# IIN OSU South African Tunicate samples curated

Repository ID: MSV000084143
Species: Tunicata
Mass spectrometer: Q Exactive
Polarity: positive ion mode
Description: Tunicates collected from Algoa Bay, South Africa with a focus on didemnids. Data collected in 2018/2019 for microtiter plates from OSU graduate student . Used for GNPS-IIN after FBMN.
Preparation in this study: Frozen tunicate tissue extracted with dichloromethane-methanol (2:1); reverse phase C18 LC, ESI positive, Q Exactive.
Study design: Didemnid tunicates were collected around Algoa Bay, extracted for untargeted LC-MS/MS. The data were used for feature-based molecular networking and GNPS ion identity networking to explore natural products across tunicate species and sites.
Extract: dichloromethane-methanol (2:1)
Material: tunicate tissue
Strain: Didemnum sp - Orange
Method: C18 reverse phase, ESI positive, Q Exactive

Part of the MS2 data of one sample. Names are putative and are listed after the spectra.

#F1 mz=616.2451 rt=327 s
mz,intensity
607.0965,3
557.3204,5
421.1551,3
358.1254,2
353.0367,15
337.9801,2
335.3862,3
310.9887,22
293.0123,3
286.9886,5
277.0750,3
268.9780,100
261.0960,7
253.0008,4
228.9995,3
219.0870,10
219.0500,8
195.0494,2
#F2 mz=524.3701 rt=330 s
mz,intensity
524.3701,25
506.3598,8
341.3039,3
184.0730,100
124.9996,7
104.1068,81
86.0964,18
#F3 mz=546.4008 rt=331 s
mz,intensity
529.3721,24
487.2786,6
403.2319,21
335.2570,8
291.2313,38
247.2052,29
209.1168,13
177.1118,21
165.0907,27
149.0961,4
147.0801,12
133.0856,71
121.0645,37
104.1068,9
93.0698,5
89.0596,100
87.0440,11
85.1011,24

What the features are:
F1 (616.2451): No annotation.
F2 (524.3701): [M+H]+ of LPC 18:0, C26H54NO7P (rule-based lipid annotation).
Peaks:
  524.3701 precursor
  506.3598 C26H53NO6P+ (H2O lost)
  184.0730 C5H15NO4P+
  124.9996 C2H6O4P+
  104.1068 C5H14NO+
  86.0964 C5H12N+
F3 (546.4008): Composition C29H56NO8+; not identified further. Likely class: Benzene and substituted derivatives.
Peaks:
  529.3721 C29H53O8+ (NH3 lost)
  403.2319 C20H35O8+
  291.2313 C19H31O2+
  247.2052 C17H27O+
  209.1168 C12H17O3+
  165.0907 C10H13O2+
  147.0801 C10H11O+
  121.0645 C8H9O+
  93.0698 C7H9+
  87.0440 C4H7O2+
  85.1011 C6H13+
